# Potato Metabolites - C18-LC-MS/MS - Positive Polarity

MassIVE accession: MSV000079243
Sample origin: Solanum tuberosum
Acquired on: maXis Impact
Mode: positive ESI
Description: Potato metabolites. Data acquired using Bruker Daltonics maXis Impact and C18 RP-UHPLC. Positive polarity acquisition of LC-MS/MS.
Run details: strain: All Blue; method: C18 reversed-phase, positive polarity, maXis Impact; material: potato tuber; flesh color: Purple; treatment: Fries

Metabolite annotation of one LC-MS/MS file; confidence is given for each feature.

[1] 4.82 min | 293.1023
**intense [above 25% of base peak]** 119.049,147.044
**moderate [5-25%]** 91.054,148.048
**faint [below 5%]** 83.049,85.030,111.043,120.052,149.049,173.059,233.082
Composition C15H17O6+; not identified further. Class: Cinnamic acids and derivatives. Possibly formed in the source.
Fragment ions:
- 91.054 C7H7+
- 119.049 C8H7O+
- 147.044 C9H7O2+

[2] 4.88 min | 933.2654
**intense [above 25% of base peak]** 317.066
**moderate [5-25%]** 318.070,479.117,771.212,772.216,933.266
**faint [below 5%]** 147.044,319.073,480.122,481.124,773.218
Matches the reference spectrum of Petunidin-3-coumaroyl rutinoside-5-glucoside. Formula C43H49O23, ion [M]+, structure COc1cc(-c2[o+]c3cc(O)cc(OC4OC(CO)C(O)C(O)C4O)c3cc2OC2OC(COC3OC(C)C(OC(=O)C=Cc4ccc(O)cc4)C(O)C3O)C(O)C(O)C2O)cc(O)c1O. Regioisomers cannot be ruled out by MS2. (Phenylpropanoids and polyketides > Flavonoids).
Fragment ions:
- 317.066 C16H13O7+
- 479.117 C22H23O12+
- 771.212 C37H39O18+
- 933.266 C43H49O23+ (precursor)

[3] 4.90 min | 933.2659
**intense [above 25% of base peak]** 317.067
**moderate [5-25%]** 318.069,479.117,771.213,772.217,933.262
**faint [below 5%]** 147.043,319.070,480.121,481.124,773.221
[M]+ of Petunidin-3-coumaroyl rutinoside-5-glucoside (C43H49O23); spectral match. c1(OC2OC(COC3OC(C)C(OC(=O)C=Cc4ccc(O)cc4)C(O)C3O)C(O)C(O)C2O)cc2c(OC3OC(CO)C(O)C(O)C3O)cc(O)cc2[o+]c1-c1cc(O)c(O)c(OC)c1 No standard was run, so an isomer is possible. (Phenylpropanoids and polyketides > Flavonoids).
Fragment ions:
- 317.067 C16H13O7+
- 479.117 C22H23O12+
- 771.213 C37H39O18+
- 933.262 C43H49O23+ (precursor)

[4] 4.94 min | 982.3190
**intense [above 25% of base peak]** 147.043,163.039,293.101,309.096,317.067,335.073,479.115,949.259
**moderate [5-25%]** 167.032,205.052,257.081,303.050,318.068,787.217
Composition C44H56NO24+; not identified further. Another ion of the same compound would help confirm this.
Fragment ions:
- 147.043 C9H7O2+
- 163.039 C9H7O3+
- 257.081 C15H13O4+
- 293.101 C15H17O6+
- 303.050 C15H11O7+
- 309.096 C15H17O7+
- 317.067 C16H13O7+

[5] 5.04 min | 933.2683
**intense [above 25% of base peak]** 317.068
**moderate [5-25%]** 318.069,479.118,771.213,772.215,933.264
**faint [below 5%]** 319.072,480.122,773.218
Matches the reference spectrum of Petunidin-3-coumaroyl rutinoside-5-glucoside. Formula C43H49O23, ion [M]+, structure COc1cc(-c2[o+]c3cc(O)cc(OC4OC(CO)C(O)C(O)C4O)c3cc2OC2OC(COC3OC(C)C(OC(=O)C=Cc4ccc(O)cc4)C(O)C3O)C(O)C(O)C2O)cc(O)c1O. A positional isomer or stereoisomer could give the same spectrum. Compound class: Phenylpropanoids and polyketides / Flavonoids.
Fragment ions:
- 479.118 C22H23O12+
- 771.213 C37H39O18+
- 933.264 C43H49O23+ (precursor)

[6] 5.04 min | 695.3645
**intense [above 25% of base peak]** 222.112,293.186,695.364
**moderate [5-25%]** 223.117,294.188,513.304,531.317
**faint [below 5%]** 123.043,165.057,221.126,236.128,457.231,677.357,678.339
Ion C37H51N4O9+, likely [M+H]+ of C37H50N4O9; structure open. Class: Phenols.
Fragment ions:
- 222.112 C12H16NO3+
- 236.128 C13H18NO3+
- 293.186 C16H25N2O3+
- 531.317 C28H43N4O6+
- 695.364 C37H51N4O9+ (precursor)
Candidates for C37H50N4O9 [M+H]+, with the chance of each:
- 0.19 NCCCN(CCCCN(CCCNC(=O)CCc1ccc(O)c(O)c1)C(=O)CCc1ccc(O)c(O)c1)C(=O)CCc1ccc(O)c(O)c1
- 0.19 O=C(CCc1ccc(O)c(O)c1)NCCCNCCCCN(CCCNC(=O)CCc1ccc(O)c(O)c1)C(=O)CCc1ccc(O)c(O)c1 (in silico)
- 0.62 not listed

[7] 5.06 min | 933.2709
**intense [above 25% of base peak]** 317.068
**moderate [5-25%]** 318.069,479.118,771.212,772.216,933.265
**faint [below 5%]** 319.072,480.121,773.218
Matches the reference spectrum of Petunidin-3-coumaroyl rutinoside-5-glucoside. Formula C43H49O23, ion [M]+, structure C1(Oc2cc(O)cc3[o+]c(-c4cc(O)c(O)c(OC)c4)c(OC4OC(COC5OC(C)C(OC(=O)C=Cc6ccc(O)cc6)C(O)C5O)C(O)C(O)C4O)cc23)OC(CO)C(O)C(O)C1O. Isomers are not excluded. Class: Flavonoids.
Fragment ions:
- 479.118 C22H23O12+
- 771.212 C37H39O18+
- 933.265 C43H49O23+ (precursor)

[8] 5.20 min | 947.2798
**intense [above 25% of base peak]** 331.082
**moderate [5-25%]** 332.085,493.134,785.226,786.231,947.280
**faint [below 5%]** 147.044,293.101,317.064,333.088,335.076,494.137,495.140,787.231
Composition C44H51O23+; not identified further. Class: Flavonoids.
Fragment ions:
- 331.082 C17H15O7+
- 493.134 C23H25O12+
- 785.226 C38H41O18+
- 947.280 C44H51O23+ (precursor)

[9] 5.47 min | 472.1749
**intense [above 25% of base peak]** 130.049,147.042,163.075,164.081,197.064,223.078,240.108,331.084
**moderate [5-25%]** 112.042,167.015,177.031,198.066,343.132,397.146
Ion C20H30N3O8S+, likely [M+H]+ of C20H29N3O8S; structure open. Class: Carboxylic acids and derivatives.
Fragment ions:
- 130.049 C5H8NO3+
- 147.042 C7H5N3O+•
- 163.075 C10H11O2+
- 164.081 C8H10N3O+
- 167.015 C8H7O2S+
- 177.031 C8H5N2O3+
- 223.078 C12H15O2S+
- 240.108 C8H18NO7+
- 331.084 C14H19O7S+
- 343.132 C15H23N2O5S+
- 397.146 C17H23N3O8+•
Candidates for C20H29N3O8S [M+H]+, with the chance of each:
- 0.11 CC(C)(C)c1cc(O)c(SCC(NC(=O)CCC(N)C(=O)O)C(=O)NCC(=O)O)cc1O
- 0.89 not listed

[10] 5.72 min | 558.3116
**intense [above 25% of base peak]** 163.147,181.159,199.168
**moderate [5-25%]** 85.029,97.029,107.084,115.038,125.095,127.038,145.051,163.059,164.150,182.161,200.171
Ion C24H48NO13+, likely [M+NH4]+ of C24H44O13; structure open.
Fragment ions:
- 85.029 C4H5O2+
- 97.029 C5H5O2+
- 107.084 C8H11+
- 115.038 C5H7O3+
- 125.095 C8H13O+
- 127.038 C6H7O3+
- 163.059 C6H11O5+
- 163.147 C12H19+
- 181.159 C12H21O+
- 199.168 C12H23O2+

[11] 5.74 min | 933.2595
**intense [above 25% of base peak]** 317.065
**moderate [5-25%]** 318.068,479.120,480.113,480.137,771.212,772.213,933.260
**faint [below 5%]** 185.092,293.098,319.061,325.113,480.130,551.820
Level 3: C43H49O23 | [M]+ | Petunidin-3-coumaroyl rutinoside-5-glucoside or isomer | COc1cc(-c2[o+]c3cc(O)cc(OC4OC(CO)C(O)C(O)C4O)c3cc2OC2OC(COC3OC(C)C(OC(=O)C=Cc4ccc(O)cc4)C(O)C3O)C(O)C(O)C2O)cc(O)c1O. Class: Flavonoids.
Fragment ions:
- 317.065 C16H13O7+
- 771.212 C37H39O18+
- 933.260 C43H49O23+ (precursor)

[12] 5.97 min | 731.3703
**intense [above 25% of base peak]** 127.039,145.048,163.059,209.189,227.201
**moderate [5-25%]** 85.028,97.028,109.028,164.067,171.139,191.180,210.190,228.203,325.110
Ion C32H59O18+, likely [M+H]+ of C32H58O18; structure open.
Fragment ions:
- 85.028 C4H5O2+
- 97.028 C5H5O2+
- 109.028 C6H5O2+
- 127.039 C6H7O3+
- 145.048 C6H9O4+
- 163.059 C6H11O5+
- 171.139 C10H19O2+
- 191.180 C14H23+
- 209.189 C14H25O+
- 227.201 C14H27O2+
- 325.110 C12H21O10+

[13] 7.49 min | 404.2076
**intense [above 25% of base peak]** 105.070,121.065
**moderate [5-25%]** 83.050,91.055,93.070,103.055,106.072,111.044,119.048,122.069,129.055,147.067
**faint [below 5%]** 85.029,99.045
Ion C22H30NO6+, likely [M+NH4]+ of C22H26O6; structure open.
Fragment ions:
- 83.050 C5H7O+
- 85.029 C4H5O2+
- 91.055 C7H7+
- 93.070 C7H9+
- 99.045 C5H7O2+
- 103.055 C8H7+
- 105.070 C8H9+
- 111.044 C6H7O2+
- 119.048 C8H7O+
- 121.065 C8H9O+
- 129.055 C6H9O3+
Candidates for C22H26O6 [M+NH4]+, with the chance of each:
- 0.47 Cc1ccc(C2OC3COC(c4ccc(C)cc4)OC3C(C(O)CO)O2)cc1
- 0.09 Cc1ccc(C2OCC(C(O)C(O)C3COC(c4ccc(C)cc4)O3)O2)cc1
- 0.04 Cc1ccccc1C1OC2COC(c3ccccc3C)OC2C(C(O)CO)O1
- 0.03 Cc1ccc(C2OCC(C3OC(c4ccc(C)cc4)OC3C(O)CO)O2)cc1
- 0.37 not listed

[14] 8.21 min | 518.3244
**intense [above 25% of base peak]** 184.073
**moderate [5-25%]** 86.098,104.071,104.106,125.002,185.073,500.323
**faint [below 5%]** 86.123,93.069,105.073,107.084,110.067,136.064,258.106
Lipid: LPC 18:3 (C26H48NO7P, [M+H]+).
Fragment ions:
- 104.071 C4H10NO2+
- 104.106 C5H14NO+
- 184.073 C5H15NO4P+

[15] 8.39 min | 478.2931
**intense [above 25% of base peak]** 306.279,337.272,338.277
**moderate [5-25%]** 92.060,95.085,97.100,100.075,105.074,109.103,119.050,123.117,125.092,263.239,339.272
LPE 18:2, C23H44NO7P, [M+H]+; lysophosphatidylethanolamine by its class-specific fragments.
Fragment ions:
- 95.085 C7H11+
- 97.100 C7H13+
- 100.075 C5H10NO+
- 123.117 C9H15+
- 306.279 C20H36NO+
- 337.272 C21H37O3+

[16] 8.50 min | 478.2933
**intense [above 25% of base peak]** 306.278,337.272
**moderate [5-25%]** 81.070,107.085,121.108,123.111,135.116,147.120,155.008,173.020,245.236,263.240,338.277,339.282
LPE 18:2, C23H44NO7P, [M+H]+; lysophosphatidylethanolamine by its class-specific fragments.
Fragment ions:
- 81.070 C6H9+
- 107.085 C8H11+
- 135.116 C10H15+
- 173.020 C3H10O6P+
- 306.278 C20H36NO+
- 337.272 C21H37O3+

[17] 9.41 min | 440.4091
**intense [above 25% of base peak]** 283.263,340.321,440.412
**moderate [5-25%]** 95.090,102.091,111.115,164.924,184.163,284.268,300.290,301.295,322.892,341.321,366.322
Ion C27H54NO3+, likely [M+H]+ of C27H53NO3; structure open. Class: Fatty Acyls.
Fragment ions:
- 102.091 C5H12NO+
- 283.263 C18H35O2+
- 300.290 C18H38NO2+
- 340.321 C21H42NO2+
- 440.412 C27H54NO3+ (precursor)
Candidates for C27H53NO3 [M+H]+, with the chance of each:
- 0.21 CCCCCCCCCCCCCCCC(=O)OCCN1C(C)(C)CC(O)CC1(C)C (in silico)
- 0.79 not listed

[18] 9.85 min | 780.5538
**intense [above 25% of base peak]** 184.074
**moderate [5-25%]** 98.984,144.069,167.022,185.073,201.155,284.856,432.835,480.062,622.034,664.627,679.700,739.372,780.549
Fragments are those of a phosphatidylcholine. Mass fits PC 36:5, C44H78NO8P, as [M+H]+.
Fragment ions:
- 98.984 H4O4P+
- 184.074 C5H15NO4P+
- 780.549 C44H79NO8P+ (precursor)

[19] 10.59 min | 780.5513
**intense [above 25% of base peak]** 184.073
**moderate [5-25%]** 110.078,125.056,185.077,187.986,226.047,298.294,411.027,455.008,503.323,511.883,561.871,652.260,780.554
phosphatidylcholine; PC 36:5; C44H78NO8P; [M+H]+.
Fragment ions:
- 184.073 C5H15NO4P+
- 226.047 C6H13NO6P+
- 780.554 C44H79NO8P+ (precursor)

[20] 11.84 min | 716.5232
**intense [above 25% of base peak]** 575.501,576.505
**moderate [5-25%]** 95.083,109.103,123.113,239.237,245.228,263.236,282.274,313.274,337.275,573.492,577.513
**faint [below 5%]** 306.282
Lipid: PE 34:2 (C39H74NO8P, [M+H]+).
Fragment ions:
- 239.237 C16H31O+
- 263.236 C18H31O+
- 313.274 C19H37O3+
- 337.275 C21H37O3+
- 575.501 C37H67O4+

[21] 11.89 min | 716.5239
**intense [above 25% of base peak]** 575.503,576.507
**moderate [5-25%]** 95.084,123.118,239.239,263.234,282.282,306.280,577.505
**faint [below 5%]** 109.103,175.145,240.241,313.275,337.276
Fragments are those of a phosphatidylethanolamine. Mass fits PE 34:2, C39H74NO8P, as [M+H]+.
Fragment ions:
- 306.280 C20H36NO+
- 575.503 C37H67O4+

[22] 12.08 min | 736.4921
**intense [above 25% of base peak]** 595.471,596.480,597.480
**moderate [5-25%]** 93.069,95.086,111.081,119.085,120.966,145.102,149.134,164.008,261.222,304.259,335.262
phosphatidylethanolamine; PE 36:6; C41H70NO8P; [M+H]+.
Fragment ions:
- 93.069 C7H9+
- 95.086 C7H11+
- 111.081 C7H11O+
- 119.085 C9H11+
- 145.102 C11H13+
- 261.222 C18H29O+
- 335.262 C24H33N+•
- 595.471 C39H63O4+
- 596.480 C35H67NO4P+

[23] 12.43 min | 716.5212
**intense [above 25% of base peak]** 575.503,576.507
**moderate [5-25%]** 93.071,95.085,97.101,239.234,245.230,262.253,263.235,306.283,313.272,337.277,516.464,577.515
Level 3: PE 34:2 | C39H74NO8P | [M+H]+.
Fragment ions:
- 93.071 C7H9+
- 95.085 C7H11+
- 97.101 C7H13+
- 262.253 C18H32N+
- 263.235 C18H31O+
- 313.272 C19H37O3+
- 516.464 C30H62NO5+
- 575.503 C37H67O4+
- 577.515 C37H69O4+

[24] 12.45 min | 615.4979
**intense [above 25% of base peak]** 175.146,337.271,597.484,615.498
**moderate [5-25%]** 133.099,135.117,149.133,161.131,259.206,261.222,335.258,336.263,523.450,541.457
Best ion formula, uncertain: C39H67O5+.
Fragment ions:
- 135.117 C10H15+
- 149.133 C11H17+
- 259.206 C18H27O+
- 261.222 C18H29O+
- 335.258 C21H35O3+
- 337.271 C21H37O3+
- 523.450 C36H59O2+ (C3H8O3 lost)
- 541.457 C36H61O3+ (C3H6O2 lost)
- 597.484 C39H65O4+ (H2O lost)
- 615.498 C39H67O5+ (precursor)

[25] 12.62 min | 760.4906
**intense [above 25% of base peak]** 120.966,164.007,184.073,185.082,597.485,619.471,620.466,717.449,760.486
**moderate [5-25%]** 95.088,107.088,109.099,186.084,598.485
Composition C41H72NNaO8P+; not identified further. Class: Glycerophospholipids.
Fragment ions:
- 164.007 C2H8NNaO4P+
- 185.082 C9H13O4+
- 598.485 C38H64NO4+
- 717.449 C39H67NaO8P+ (C2H5N lost)
- 760.486 C41H72NNaO8P+ (precursor)

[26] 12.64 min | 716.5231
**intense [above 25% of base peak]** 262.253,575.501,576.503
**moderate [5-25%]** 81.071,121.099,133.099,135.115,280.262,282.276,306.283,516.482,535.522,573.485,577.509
PE 34:2, C39H74NO8P, [M+H]+; phosphatidylethanolamine by its class-specific fragments.
Fragment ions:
- 262.253 C18H32N+
- 280.262 C18H34NO+
- 573.485 C37H65O4+
- 575.501 C37H67O4+

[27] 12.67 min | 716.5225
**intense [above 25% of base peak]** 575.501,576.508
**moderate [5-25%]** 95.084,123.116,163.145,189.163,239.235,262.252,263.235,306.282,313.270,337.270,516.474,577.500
PE 34:2, C39H74NO8P, [M+H]+; phosphatidylethanolamine by its class-specific fragments. Sum composition; the individual chains are not resolved.
Fragment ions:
- 123.116 C9H15+
- 189.163 C14H21+
- 239.235 C16H31O+
- 262.252 C18H32N+
- 263.235 C18H31O+
- 575.501 C37H67O4+
- 576.508 C33H71NO4P+

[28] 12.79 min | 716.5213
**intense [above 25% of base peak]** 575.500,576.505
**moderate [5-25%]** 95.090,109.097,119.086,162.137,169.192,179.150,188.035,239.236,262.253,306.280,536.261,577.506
Lipid: PE 34:2 (C39H74NO8P, [M+H]+).
Fragment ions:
- 119.086 C9H11+
- 188.035 C10H6NO3+
- 239.236 C16H31O+
- 262.253 C18H32N+
- 306.280 C20H36NO+
- 575.500 C37H67O4+

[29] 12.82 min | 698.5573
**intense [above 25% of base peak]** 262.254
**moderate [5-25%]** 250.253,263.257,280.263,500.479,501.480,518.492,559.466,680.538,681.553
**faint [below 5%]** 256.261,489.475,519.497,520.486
Ion C40H76NO8+, likely [M+H]+ of C40H75NO8; structure open. Class: Sphingolipids.
Fragment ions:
- 250.253 C17H32N+
- 262.254 C18H32N+
- 280.263 C18H34NO+
- 518.492 C34H64NO2+
- 520.486 C37H62N+

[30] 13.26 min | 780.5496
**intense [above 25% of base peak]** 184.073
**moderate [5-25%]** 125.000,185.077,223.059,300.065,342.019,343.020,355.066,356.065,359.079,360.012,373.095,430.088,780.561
Lipid: PC 36:5 (C44H78NO8P, [M+H]+).
Fragment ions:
- 125.000 C2H6O4P+
- 184.073 C5H15NO4P+
- 223.059 C11H11O5+
- 780.561 C44H79NO8P+ (precursor)
